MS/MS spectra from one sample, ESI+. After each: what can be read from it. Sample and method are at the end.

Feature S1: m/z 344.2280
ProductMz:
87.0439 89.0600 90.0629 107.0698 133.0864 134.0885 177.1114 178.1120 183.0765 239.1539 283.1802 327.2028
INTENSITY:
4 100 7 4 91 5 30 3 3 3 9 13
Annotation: Tentative: heptaethylene glycol (C14H30O8, [M+NH4]+), O(CCOCCO)CCOCCOCCOCCOCCO, or a close isomer. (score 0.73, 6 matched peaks). tR 184 s.
Peak assignments: 89.0600 C4H9O2+; 87.0439 C4H7O2+

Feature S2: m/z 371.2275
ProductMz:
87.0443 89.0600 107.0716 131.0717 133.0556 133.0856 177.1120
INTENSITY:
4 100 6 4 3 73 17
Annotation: C16H34O9, seen as [M+H]+; assigned to Octaethylene glycol, OCCOCCOCCOCCOCCOCCOCCOCCO. Class: Organooxygen compounds. Confidence 0.92. tR 198 s.
Peak assignments: 89.0600 C4H9O2+ (piece *CCOCCO)
Chance of each structure for C16H34O9 [M+H]+: Octaethylene glycol, OCCOCCOCCOCCOCCOCCOCCOCCO: 0.92; other: 0.08

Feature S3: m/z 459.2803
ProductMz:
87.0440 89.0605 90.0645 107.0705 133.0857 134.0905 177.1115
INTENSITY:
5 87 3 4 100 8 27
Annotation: Formula C20H42O11, ion [M+H]+. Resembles decaethylene glycol (OCCOCCOCCOCCOCCOCCOCCOCCOCCOCCO) but not peak for peak; possibly an isomer. Belongs to Organic oxygen compounds / Organooxygen compounds. tR 215 s.
Peak assignments: 107.0705 C4H11O3+; 89.0605 C4H9O2+; 87.0440 C4H7O2+

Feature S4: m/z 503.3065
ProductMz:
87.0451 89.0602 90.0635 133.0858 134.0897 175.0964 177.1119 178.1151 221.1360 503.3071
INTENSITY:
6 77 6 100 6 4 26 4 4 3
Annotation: C22H46O12, seen as [M+H]+. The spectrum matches undecaethylene glycol, C(COCCOCCOCCOCCOCCOCCOCCOCCOCCO)OCCO (MSI level 2). Compound class: Organic oxygen compounds > Organooxygen compounds. tR 222 s.
Peak assignments: 503.3071 C22H47O12+ precursor; 175.0964 C8H15O4+; 89.0602 C4H9O2+ (piece *CCOCCO); 87.0451 C4H7O2+

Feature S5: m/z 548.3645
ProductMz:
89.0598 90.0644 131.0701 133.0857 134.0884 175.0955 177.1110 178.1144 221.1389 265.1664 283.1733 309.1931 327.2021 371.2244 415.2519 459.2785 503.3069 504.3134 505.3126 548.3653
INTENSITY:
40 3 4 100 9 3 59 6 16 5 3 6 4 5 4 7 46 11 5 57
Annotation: Likely formula C24H50O12 ([M+NH4]+, ion C24H54NO12+). Class: Organooxygen compounds. Confidence 0.90. tR 223 s.
Peak assignments: 548.3653 C24H54NO12+ precursor; 503.3069 C22H47O12+; 459.2785 C20H43O11+; 265.1664 C12H25O6+; 221.1389 C10H21O5+; 131.0701 C6H11O3+; 89.0598 C4H9O2+
Chance of each structure for C24H50O12 [M+NH4]+: CCOCCOCCOCCOCCOCCOCCOCCOCCOCCOCCOCCO (in silico): 0.13; other: 0.87

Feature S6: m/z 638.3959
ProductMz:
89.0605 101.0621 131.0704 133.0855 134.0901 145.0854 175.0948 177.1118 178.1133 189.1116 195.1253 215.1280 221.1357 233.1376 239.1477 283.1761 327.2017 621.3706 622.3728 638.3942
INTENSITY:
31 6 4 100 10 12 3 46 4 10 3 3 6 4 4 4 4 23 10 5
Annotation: Likely formula C27H56O15 ([M+NH4]+, ion C27H60NO15+). Class: Glycerolipids. Confidence 0.75. tR 227 s.
Peak assignments: 638.3942 C27H60NO15+ precursor; 621.3706 C27H57O15+; 283.1761 C12H27O7+; 233.1376 C11H21O5+; 189.1116 C9H17O4+; 145.0854 C7H13O3+; 131.0704 C6H11O3+; 89.0605 C4H9O2+

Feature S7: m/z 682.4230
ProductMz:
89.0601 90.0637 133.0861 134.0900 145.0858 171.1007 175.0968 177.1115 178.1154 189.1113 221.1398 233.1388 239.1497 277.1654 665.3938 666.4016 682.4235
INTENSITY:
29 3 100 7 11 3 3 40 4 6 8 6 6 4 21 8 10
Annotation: Likely formula C29H60O16 ([M+NH4]+, ion C29H64NO16+). Confidence 0.80. tR 232 s.
Peak assignments: 682.4235 C29H64NO16+ precursor; 665.3938 C29H61O16+; 277.1654 C13H25O6+; 239.1497 C10H23O6+; 233.1388 C11H21O5+; 221.1398 C10H21O5+; 189.1113 C9H17O4+; 145.0858 C7H13O3+; 89.0601 C4H9O2+
Chance of each structure for C29H60O16 [M+NH4]+: OCCOCCOCCOCCOCCOCCOCCOCC(O)COCCOCCOCCOCCOCCOCCO (in silico): 0.12; COC(O)COCCOCCOCCOCCOCCOCCOCCOCCOCCOCCOCCOCCOCCO: 0.05; OCCOCCOCCOCCOCCOCCOCC(O)CC(O)COCCOCCOCCOCCOCCOCCO (in silico): 0.04; other: 0.79

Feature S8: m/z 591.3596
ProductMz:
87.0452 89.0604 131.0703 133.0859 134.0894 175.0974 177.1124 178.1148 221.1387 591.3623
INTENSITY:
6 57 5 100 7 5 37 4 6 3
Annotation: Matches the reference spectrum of HO-PEG13-OH. Formula C26H54O14, ion [M+H]+, structure OCCOCCOCCOCCOCCOCCOCCOCCOCCOCCOCCOCCOCCO. tR 233 s.
Peak assignments: 591.3623 C26H55O14+ precursor; 221.1387 C10H21O5+ (piece *CCOCCOCCOCCOCCO); 175.0974 C8H15O4+; 131.0703 C6H11O3+; 89.0604 C4H9O2+ (piece *CCOCCO)

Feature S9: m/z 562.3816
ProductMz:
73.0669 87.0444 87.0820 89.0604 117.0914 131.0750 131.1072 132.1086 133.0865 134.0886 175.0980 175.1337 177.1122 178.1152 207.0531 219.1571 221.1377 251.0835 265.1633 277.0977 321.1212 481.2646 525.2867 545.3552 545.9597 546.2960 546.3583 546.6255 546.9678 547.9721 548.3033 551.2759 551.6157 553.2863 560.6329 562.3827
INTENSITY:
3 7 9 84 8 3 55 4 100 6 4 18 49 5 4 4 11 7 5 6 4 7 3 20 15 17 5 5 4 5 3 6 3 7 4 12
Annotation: Likely formula C25H52O12 ([M+NH4]+, ion C25H56NO12+). Class: Organooxygen compounds. Confidence 0.95. tR 276 s.
Peak assignments: 562.3827 C25H56NO12+ precursor; 545.3552 C25H53O12+; 265.1633 C12H25O6+; 221.1377 C10H21O5+; 175.1337 C9H19O3+; 131.1072 C7H15O2+; 117.0914 C6H13O2+; 89.0604 C4H9O2+; 87.0444 C4H7O2+
Chance of each structure for C25H52O12 [M+NH4]+: CCCOCCOCCOCCOCCOCCOCCOCCOCCOCCOCCOCCO: 0.30; CC(C)OCCOCCOCCOCCOCCOCCOCCOCCOCCOCCOCCO: 0.24; other: 0.46

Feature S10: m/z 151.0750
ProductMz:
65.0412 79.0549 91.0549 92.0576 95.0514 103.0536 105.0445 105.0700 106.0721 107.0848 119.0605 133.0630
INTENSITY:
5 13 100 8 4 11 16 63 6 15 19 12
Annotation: Likely formula C9H10O2 ([M+H]+, ion C9H11O2+). Class: Benzene and substituted derivatives. Confidence 0.96. tR 294 s.
Peak assignments: 107.0848 C8H11+; 105.0700 C8H9+; 103.0536 C8H7+; 91.0549 C7H7+; 79.0549 C6H7+
Chance of each structure for C9H10O2 [M+H]+: 3,5-dimethylbenzoic acid, Cc1cc(C)cc(C(=O)O)c1: 0.12; 3,4-Dimethylbenzoic acid, Cc1ccc(C(=O)O)cc1C: 0.05; 2,4-dimethylbenzoic acid, Cc1ccc(C(=O)O)c(C)c1: 0.04; other: 0.79

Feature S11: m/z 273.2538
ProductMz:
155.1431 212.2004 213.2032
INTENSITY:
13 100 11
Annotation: The ion is C15H33N2O2+. Confidence 0.99. tR 306 s.
Peak assignments: 212.2004 C13H26NO+; 155.1431 C10H19O+

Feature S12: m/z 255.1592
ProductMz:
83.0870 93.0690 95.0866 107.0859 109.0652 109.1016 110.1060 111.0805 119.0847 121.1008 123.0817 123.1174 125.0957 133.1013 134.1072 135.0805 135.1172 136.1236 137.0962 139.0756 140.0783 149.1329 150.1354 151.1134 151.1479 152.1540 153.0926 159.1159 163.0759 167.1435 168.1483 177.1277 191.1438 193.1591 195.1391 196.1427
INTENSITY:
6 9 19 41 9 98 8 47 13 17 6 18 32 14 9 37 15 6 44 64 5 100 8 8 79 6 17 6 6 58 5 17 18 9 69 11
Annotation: The ion is C14H23O4+. Confidence 1.00. tR 332 s.
Peak assignments: 195.1391 C12H19O2+; 193.1591 C13H21O+; 191.1438 C13H19O+; 177.1277 C12H17O+; 167.1435 C11H19O+; 151.1479 C11H19+; 149.1329 C11H17+; 139.0756 C8H11O2+; 137.0962 C9H13O+; 135.1172 C10H15+; 135.0805 C9H11O+; 125.0957 C8H13O+; 123.1174 C9H15+; 121.1008 C9H13+; 111.0805 C7H11O+; 109.1016 C8H13+; 109.0652 C7H9O+; 107.0859 C8H11+; 95.0866 C7H11+; 93.0690 C7H9+

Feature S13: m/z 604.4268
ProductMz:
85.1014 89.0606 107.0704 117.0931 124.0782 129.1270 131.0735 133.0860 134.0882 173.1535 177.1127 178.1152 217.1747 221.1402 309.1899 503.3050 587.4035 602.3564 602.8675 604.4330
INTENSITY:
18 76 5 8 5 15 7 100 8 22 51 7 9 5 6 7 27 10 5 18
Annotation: Likely formula C28H58O12 ([M+NH4]+, ion C28H62NO12+). Class: Organooxygen compounds. Confidence 0.96. tR 340 s.
Peak assignments: 604.4330 C28H62NO12+ precursor; 587.4035 C28H59O12+; 503.3050 C22H47O12+; 309.1899 C14H29O7+; 173.1535 C10H21O2+; 129.1270 C8H17O+; 107.0704 C4H11O3+; 89.0606 C4H9O2+; 85.1014 C6H13+
Chance of each structure for C28H58O12 [M+NH4]+: CCCCCCOCCOCCOCCOCCOCCOCCOCCOCCOCCOCCOCCO: 0.49; CCC(C)CCOCCOCCOCCOCCOCCOCCOCCOCCOCCOCCOCCO (in silico): 0.04; other: 0.47

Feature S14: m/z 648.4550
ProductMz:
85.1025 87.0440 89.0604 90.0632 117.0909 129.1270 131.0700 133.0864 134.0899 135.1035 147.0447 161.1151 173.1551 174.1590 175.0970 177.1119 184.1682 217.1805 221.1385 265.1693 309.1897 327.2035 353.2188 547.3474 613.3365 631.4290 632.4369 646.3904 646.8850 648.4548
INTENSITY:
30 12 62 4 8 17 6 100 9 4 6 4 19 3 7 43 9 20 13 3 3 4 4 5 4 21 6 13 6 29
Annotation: Likely formula C30H62O13 ([M+NH4]+, ion C30H66NO13+). Class: Organooxygen compounds. Confidence 0.95. tR 342 s.
Peak assignments: 648.4548 C30H66NO13+ precursor; 631.4290 C30H63O13+; 221.1385 C10H21O5+; 217.1805 C12H25O3+; 175.0970 C8H15O4+; 147.0447 C9H7O2+; 131.0700 C6H11O3+; 129.1270 C8H17O+; 117.0909 C6H13O2+; 89.0604 C4H9O2+; 87.0440 C4H7O2+
Chance of each structure for C30H62O13 [M+NH4]+: CCCCCCOCCOCCOCCOCCOCCOCCOCCOCCOCCOCCOCCOCCO: 0.53; CCC(C)CCOCCOCCOCCOCCOCCOCCOCCOCCOCCOCCOCCOCCO (in silico): 0.03; other: 0.44

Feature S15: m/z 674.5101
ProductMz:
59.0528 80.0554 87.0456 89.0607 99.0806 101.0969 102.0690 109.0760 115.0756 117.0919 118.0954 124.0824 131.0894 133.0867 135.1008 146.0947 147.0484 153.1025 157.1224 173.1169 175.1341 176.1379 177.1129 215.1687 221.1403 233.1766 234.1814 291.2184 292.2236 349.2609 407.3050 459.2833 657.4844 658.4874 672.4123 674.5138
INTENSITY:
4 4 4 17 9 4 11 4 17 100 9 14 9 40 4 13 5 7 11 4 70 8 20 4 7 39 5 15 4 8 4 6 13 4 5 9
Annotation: The ion is C33H72NO12+. Class: Organooxygen compounds. Confidence 0.93. tR 389 s.
Peak assignments: 674.5138 C33H72NO12+ precursor; 459.2833 C20H43O11+; 291.2184 C15H31O5+; 233.1766 C15H23NO+•; 175.1341 C9H19O3+; 157.1224 C9H17O2+; 117.0919 C6H13O2+; 115.0756 C6H11O2+; 99.0806 C6H11O+; 89.0607 C4H9O2+

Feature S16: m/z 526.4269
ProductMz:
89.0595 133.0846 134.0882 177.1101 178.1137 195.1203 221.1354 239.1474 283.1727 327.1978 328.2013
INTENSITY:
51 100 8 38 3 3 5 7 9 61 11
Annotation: C34H55NO3, [M+H]+, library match (level 2). SMILES CC(CCC(=O)NC12CC3CC(CC(C3)C1)C2)C1CCC2C3C(O)CC4CC(O)CCC4(C)C3CCC12C. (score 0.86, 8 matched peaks). tR 488 s.
Peak assignments: 327.1978 C21H27O3+

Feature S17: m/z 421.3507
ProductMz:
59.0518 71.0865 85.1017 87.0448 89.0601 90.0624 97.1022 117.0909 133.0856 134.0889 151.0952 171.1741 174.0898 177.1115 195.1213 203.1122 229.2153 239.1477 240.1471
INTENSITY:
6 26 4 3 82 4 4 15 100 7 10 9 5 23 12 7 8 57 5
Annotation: Likely formula C23H48O6 ([M+H]+, ion C23H49O6+). Class: Organooxygen compounds. Confidence 0.92. tR 489 s.
Peak assignments: 229.2153 C14H29O2+; 171.1741 C11H23O+; 117.0909 C6H13O2+; 85.1017 C6H13+; 71.0865 C5H11+
Chance of each structure for C23H48O6 [M+H]+: 2-[2-[2-[2-(2-tridecoxyethoxy)ethoxy]ethoxy]ethoxy]ethanol, CCCCCCCCCCCCCOCCOCCOCCOCCOCCO: 0.46; CC(C)CC(C)CC(C)CC(C)COCCOCCOCCOCCOCCO: 0.04; CC(C)CC(C)CCCC(C)CCOCCOCCOCCOCCOCCO: 0.03; other: 0.47

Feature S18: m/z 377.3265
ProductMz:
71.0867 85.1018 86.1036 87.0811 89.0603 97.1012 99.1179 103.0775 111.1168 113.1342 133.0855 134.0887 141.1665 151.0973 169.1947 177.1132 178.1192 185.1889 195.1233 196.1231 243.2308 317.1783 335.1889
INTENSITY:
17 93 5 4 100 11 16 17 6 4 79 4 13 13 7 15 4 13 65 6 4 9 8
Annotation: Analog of 3,6,9,12-Tetraoxatetracosan-1-ol (CCCCCCCCCCCCOCCOCCOCCOCCO); mass difference +14.0157, +CH2. Ion C21H45O5+, neutral C21H44O5. Suggests one more CH2 (methylated form or homolog). Treat the relationship as a lead only. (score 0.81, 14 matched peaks). tR 491 s.
Peak assignments: 195.1233 C8H19O5+; 169.1947 C12H25+; 151.0973 C6H15O4+; 111.1168 C8H15+; 99.1179 C7H15+; 97.1012 C7H13+; 87.0811 C5H11O+; 85.1018 C6H13+

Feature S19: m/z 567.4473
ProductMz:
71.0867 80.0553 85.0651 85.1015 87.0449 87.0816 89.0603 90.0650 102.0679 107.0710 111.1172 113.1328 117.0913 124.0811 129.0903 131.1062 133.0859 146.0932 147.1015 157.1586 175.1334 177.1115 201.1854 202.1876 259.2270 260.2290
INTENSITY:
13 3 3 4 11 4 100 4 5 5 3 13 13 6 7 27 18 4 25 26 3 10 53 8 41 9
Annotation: The ion is C30H63O9+. Confidence 0.96. tR 492 s.
Peak assignments: 259.2270 C15H31O3+; 201.1854 C12H25O2+; 157.1586 C10H21O+; 147.1015 C7H15O3+; 131.1062 C7H15O2+; 129.0903 C7H13O2+; 117.0913 C6H13O2+; 113.1328 C8H17+; 107.0710 C4H11O3+; 89.0603 C4H9O2+; 87.0449 C4H7O2+; 85.1015 C6H13+

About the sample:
Source given for the study: food metagenome
Mass spectrometer: maXis
Extract: ethanol
Method: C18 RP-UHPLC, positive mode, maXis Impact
Title: GFOP - Food - Plate8 normalLQ
MassIVE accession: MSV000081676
